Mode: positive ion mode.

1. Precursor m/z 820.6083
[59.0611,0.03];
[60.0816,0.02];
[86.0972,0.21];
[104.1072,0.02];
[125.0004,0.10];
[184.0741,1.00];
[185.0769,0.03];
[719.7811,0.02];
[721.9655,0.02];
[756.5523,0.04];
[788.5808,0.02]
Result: No annotation. Observed at 544 s.

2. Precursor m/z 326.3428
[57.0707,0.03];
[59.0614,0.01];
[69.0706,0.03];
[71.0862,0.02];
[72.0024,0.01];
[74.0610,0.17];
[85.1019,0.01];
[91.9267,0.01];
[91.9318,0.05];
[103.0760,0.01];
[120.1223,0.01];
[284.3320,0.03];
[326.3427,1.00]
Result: Likely formula C21H43NO ([M+H]+, ion C21H44NO+). Observed at 545 s.
Ranked candidates for C21H43NO [M+H]+: N-methyl-N-octadecylacetamide, CCCCCCCCCCCCCCCCCCN(C)C(C)=O: 48% | other: 52%
Peak assignments: 326.3427 = precursor | 284.3320 = C19H42N+ (C2H2O lost) | 85.1019 = C6H13+ | 74.0610 = C3H8NO+ | 71.0862 = C5H11+ | 69.0706 = C5H9+ | 57.0707 = C4H9+

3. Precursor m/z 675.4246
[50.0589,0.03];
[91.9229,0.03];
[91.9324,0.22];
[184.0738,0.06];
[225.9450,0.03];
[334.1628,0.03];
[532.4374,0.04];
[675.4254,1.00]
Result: Unknown. Observed at 545 s.

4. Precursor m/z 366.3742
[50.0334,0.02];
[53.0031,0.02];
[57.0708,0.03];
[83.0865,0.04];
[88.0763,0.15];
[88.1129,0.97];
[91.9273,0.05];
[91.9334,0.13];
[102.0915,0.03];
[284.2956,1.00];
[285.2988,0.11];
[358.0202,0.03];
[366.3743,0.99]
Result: Likely formula C24H47NO ([M+H]+, ion C24H48NO+). Observed at 550 s.
Ranked candidates for C24H47NO [M+H]+: N-cyclohexyloctadecanamide, CCCCCCCCCCCCCCCCCC(=O)NC1CCCCC1: 30% | amylamine-C19:1, CCCCCCCCC=CCCCCCCCCC(=O)NCCCCC: 4% | other: 66%
Peak assignments: 366.3743 = precursor | 284.2956 = C18H38NO+ (C6H10 lost) | 88.1129 = C5H14N+ | 88.0763 = C4H10NO+ | 83.0865 = C6H11+

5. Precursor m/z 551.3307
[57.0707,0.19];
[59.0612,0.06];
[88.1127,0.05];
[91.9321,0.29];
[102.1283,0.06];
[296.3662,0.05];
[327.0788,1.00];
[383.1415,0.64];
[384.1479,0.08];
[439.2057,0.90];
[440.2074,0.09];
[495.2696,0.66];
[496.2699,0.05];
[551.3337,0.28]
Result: Ion formula C34H48O4P+; adduct and structure open. Likely class: Organic phosphoric acids and derivatives. Observed at 553 s.
Peak assignments: 551.3337 = precursor | 495.2696 = C30H40O4P+ (C4H8 lost) | 439.2057 = C26H32O4P+ | 383.1415 = C22H24O4P+ | 327.0788 = C18H16O4P+ | 57.0707 = C4H9+

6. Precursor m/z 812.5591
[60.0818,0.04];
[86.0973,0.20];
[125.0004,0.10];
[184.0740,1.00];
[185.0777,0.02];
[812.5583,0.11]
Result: Not annotated. Observed at 558 s.

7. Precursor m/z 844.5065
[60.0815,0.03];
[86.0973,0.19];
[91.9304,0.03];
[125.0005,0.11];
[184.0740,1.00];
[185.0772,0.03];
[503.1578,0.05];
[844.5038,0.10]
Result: Unassigned. Observed at 570 s.

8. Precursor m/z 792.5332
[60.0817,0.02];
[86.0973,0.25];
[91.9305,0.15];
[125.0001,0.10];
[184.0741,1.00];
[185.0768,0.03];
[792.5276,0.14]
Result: No confident match or formula. Observed at 571 s.

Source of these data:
Organism or sample type: Homo sapiens
MS platform: Q-Exactive
Preparation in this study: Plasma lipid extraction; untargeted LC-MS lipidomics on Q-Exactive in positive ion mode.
Clinical group: early-stage lung cancer
Material: plasma
Method: positive mode LC-MS, Q-Exactive
Data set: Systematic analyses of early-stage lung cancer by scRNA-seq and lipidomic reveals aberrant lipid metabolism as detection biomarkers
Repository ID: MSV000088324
